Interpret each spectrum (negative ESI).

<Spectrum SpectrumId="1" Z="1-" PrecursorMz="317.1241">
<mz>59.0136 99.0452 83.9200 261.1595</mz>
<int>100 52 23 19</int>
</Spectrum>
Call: Ion formula C14H21O8-; adduct and structure open. It comes off at 1593 s. Energy setting: 30.
Peak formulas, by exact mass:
- 59.0136 C2H3O2-
- 99.0452 C5H7O2-

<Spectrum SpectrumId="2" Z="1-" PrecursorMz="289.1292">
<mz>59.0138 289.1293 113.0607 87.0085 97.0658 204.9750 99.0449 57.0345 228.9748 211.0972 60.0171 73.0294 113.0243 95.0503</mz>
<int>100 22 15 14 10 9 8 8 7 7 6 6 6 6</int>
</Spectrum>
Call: Ion formula C13H21O7-; adduct and structure open. It comes off at 1594 s. Energy setting: 30.
Peak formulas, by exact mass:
- 57.0345 C3H5O-
- 59.0138 C2H3O2-
- 73.0294 C3H5O2-
- 87.0085 C3H3O3-
- 95.0503 C6H7O- (C7H14O6 lost)
- 97.0658 C6H9O- (C7H12O6 lost)
- 99.0449 C5H7O2- (C8H14O5 lost)
- 113.0243 C5H5O3- (C8H16O4 lost)
- 113.0607 C6H9O2- (C7H12O5 lost)
- 211.0972 C11H15O4- (C2H6O3 lost)
- 289.1293 C13H21O7- precursor

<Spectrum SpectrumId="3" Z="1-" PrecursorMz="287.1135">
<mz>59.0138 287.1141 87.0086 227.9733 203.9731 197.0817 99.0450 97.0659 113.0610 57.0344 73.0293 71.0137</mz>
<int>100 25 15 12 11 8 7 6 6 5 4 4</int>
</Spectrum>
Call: Ion formula probably C13H19O7-. It comes off at 1595 s. Energy setting: 30.
Peak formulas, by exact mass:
- 57.0344 C3H5O-
- 59.0138 C2H3O2-
- 71.0137 C3H3O2-
- 73.0293 C3H5O2-
- 87.0086 C3H3O3-
- 97.0659 C6H9O- (C7H10O6 lost)
- 99.0450 C5H7O2- (C8H12O5 lost)
- 113.0610 C6H9O2- (C7H10O5 lost)
- 197.0817 C10H13O4- (C3H6O3 lost)
- 287.1141 C13H19O7- precursor

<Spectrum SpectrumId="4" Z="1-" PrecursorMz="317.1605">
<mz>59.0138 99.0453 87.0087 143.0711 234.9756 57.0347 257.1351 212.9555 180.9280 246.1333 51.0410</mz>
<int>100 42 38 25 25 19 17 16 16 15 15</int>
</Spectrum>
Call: Ion formula C15H25O7-; adduct and structure open. It comes off at 1597 s. Energy setting: 30.
Peak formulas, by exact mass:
- 57.0347 C3H5O-
- 59.0138 C2H3O2-
- 87.0087 C3H3O3-
- 99.0453 C5H7O2-
- 143.0711 C7H11O3- (C8H14O4 lost)

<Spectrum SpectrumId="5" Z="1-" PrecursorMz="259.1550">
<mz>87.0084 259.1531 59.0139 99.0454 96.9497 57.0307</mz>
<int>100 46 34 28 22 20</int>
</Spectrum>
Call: Ion formula C13H23O5-; adduct and structure open. It comes off at 1598 s. Energy setting: 30.
Peak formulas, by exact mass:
- 59.0139 C2H3O2-
- 87.0084 C3H3O3- (C10H20O2 lost)
- 99.0454 C5H7O2- (C8H16O3 lost)
- 259.1531 C13H23O5- precursor

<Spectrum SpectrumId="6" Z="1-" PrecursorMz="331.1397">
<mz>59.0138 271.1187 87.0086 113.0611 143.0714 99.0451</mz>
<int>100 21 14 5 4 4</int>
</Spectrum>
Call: Ion formula C15H23O8-; adduct and structure open. It comes off at 1599 s. Energy setting: 30.
Peak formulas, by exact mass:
- 59.0138 C2H3O2-
- 87.0086 C3H3O3-
- 99.0451 C5H7O2-
- 113.0611 C6H9O2-
- 143.0714 C7H11O3- (C8H12O5 lost)
- 271.1187 C13H19O6- (C2H4O2 lost)

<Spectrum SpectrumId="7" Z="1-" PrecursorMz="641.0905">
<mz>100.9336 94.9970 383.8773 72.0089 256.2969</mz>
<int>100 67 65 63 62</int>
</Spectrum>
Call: Unknown. It comes off at 1599 s. Energy setting: 30.

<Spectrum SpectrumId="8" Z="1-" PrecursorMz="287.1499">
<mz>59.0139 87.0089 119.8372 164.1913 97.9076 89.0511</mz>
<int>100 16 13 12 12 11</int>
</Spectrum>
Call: Ion formula C14H23O6-; adduct and structure open. It comes off at 1600 s. Energy setting: 30.
Peak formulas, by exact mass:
- 59.0139 C2H3O2-
- 87.0089 C3H3O3-

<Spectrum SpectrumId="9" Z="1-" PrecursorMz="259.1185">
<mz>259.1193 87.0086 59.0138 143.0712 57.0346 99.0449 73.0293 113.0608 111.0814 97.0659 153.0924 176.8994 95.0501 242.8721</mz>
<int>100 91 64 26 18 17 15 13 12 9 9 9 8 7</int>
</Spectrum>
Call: Ion formula C12H19O6-; adduct and structure open. It comes off at 1600 s. Energy setting: 30.
Peak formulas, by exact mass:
- 57.0346 C3H5O-
- 59.0138 C2H3O2-
- 73.0293 C3H5O2- (C9H14O4 lost)
- 87.0086 C3H3O3- (C9H16O3 lost)
- 95.0501 C6H7O- (C6H12O5 lost)
- 97.0659 C6H9O- (C6H10O5 lost)
- 99.0449 C5H7O2- (C7H12O4 lost)
- 111.0814 C7H11O- (C5H8O5 lost)
- 113.0608 C6H9O2- (C6H10O4 lost)
- 143.0712 C7H11O3- (C5H8O3 lost)
- 153.0924 C9H13O2- (C3H6O4 lost)
- 259.1193 C12H19O6- precursor

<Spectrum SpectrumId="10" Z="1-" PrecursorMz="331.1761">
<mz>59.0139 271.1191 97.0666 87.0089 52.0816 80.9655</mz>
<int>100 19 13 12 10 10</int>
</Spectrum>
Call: Ion formula C16H27O7-; adduct and structure open. It comes off at 1601 s. Energy setting: 30.
Peak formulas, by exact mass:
- 59.0139 C2H3O2-
- 87.0089 C3H3O3-
- 97.0666 C6H9O-
- 271.1191 C13H19O6- (C3H8O lost)

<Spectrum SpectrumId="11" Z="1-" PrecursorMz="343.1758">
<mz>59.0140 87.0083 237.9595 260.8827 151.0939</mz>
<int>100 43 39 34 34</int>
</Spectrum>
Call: Ion formula C17H27O7-; adduct and structure open. It comes off at 1602 s. Energy setting: 30.
Peak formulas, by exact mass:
- 59.0140 C2H3O2-
- 87.0083 C3H3O3-

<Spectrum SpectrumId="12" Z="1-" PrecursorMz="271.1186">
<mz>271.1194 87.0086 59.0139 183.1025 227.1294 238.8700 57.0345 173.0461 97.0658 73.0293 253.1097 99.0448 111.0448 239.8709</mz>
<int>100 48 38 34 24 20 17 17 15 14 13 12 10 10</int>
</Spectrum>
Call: Ion formula C13H19O6-; adduct and structure open. It comes off at 1603 s. Energy setting: 30.
Peak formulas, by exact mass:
- 57.0345 C3H5O-
- 59.0139 C2H3O2-
- 73.0293 C3H5O2- (C10H14O4 lost)
- 87.0086 C3H3O3- (C10H16O3 lost)
- 97.0658 C6H9O- (C7H10O5 lost)
- 99.0448 C5H7O2- (C8H12O4 lost)
- 111.0448 C6H7O2- (C7H12O4 lost)
- 173.0461 C7H9O5- (C6H10O lost)
- 183.1025 C10H15O3- (C3H4O3 lost)
- 227.1294 C12H19O4- (CO2 lost)
- 271.1194 C13H19O6- precursor

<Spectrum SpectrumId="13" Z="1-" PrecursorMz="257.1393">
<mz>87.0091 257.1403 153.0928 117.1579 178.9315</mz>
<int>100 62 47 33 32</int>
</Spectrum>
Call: Ion formula C13H21O5-; adduct and structure open. It comes off at 1604 s. Energy setting: 30.
Peak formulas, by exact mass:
- 87.0091 C3H3O3- (C10H18O2 lost)
- 153.0928 C9H13O2- (C4H8O3 lost)
- 257.1403 C13H21O5- precursor

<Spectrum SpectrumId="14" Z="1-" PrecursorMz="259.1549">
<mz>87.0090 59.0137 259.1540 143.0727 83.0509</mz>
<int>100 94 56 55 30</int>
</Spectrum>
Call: Ion formula C13H23O5-; adduct and structure open. It comes off at 1604 s. Energy setting: 30.
Peak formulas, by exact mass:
- 59.0137 C2H3O2-
- 83.0509 C5H7O- (C8H16O4 lost)
- 87.0090 C3H3O3- (C10H20O2 lost)
- 259.1540 C13H23O5- precursor

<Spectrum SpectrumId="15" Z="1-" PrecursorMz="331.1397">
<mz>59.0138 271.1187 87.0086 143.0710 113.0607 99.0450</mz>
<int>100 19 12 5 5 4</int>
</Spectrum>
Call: Ion formula C15H23O8-; adduct and structure open. It comes off at 1604 s. Energy setting: 30.
Peak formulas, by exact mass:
- 59.0138 C2H3O2-
- 87.0086 C3H3O3-
- 99.0450 C5H7O2-
- 113.0607 C6H9O2-
- 143.0710 C7H11O3- (C8H12O5 lost)
- 271.1187 C13H19O6- (C2H4O2 lost)

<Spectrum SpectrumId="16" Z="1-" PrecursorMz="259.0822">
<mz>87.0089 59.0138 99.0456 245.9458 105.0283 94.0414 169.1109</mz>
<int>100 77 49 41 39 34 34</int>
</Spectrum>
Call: Ion formula C11H15O7-; adduct and structure open. It comes off at 1604 s. Energy setting: 30.
Peak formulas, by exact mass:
- 59.0138 C2H3O2-
- 87.0089 C3H3O3- (C8H12O4 lost)
- 94.0414 C6H6O-•
- 99.0456 C5H7O2- (C6H8O5 lost)

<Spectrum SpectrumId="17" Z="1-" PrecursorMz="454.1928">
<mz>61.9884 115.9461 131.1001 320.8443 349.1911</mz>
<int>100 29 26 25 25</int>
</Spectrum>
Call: Not annotated. It comes off at 1605 s. Energy setting: 30.

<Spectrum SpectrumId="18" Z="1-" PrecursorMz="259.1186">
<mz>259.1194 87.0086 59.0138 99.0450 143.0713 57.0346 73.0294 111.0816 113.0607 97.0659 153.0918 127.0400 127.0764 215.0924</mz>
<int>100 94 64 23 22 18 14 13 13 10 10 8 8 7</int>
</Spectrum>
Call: Ion formula C12H19O6-; adduct and structure open. It comes off at 1606 s. Energy setting: 30.
Peak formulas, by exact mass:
- 57.0346 C3H5O-
- 59.0138 C2H3O2-
- 73.0294 C3H5O2- (C9H14O4 lost)
- 87.0086 C3H3O3- (C9H16O3 lost)
- 97.0659 C6H9O- (C6H10O5 lost)
- 99.0450 C5H7O2- (C7H12O4 lost)
- 111.0816 C7H11O- (C5H8O5 lost)
- 113.0607 C6H9O2- (C6H10O4 lost)
- 127.0400 C6H7O3- (C6H12O3 lost)
- 127.0764 C7H11O2- (C5H8O4 lost)
- 143.0713 C7H11O3- (C5H8O3 lost)
- 153.0918 C9H13O2- (C3H6O4 lost)
- 215.0924 C10H15O5- (C2H4O lost)
- 259.1194 C12H19O6- precursor

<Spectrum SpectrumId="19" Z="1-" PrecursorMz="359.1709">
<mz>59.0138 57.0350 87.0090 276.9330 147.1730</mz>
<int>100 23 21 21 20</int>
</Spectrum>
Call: Ion formula C17H27O8-; adduct and structure open. It comes off at 1606 s. Energy setting: 30.
Peak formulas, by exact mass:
- 57.0350 C3H5O-
- 59.0138 C2H3O2-
- 87.0090 C3H3O3-

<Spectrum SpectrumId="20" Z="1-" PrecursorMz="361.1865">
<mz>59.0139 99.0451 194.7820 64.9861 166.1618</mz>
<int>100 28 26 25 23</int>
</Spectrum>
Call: Ion formula C17H29O8-; adduct and structure open. It comes off at 1606 s. Energy setting: 30.
Peak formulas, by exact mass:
- 59.0139 C2H3O2-
- 99.0451 C5H7O2-

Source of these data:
Organism or sample type: Caenorhabditis elegans
Instrument: Thermo Orbitrap ID-X Tribrid
Sample metadata: genotype: osm-8(dr170) ptr-23(dr180) double mutant; method: negative mode lipidomics, C18; material: whole worms (day 1 adults); medium: NGM plates with OP50, 51 mM NaCl; time: day 1 adult; chromatography: Reversed phase; Thermo Accucore Vanquish C18+ UHPLC (100 x 2.1mm, 1.5um)
Study: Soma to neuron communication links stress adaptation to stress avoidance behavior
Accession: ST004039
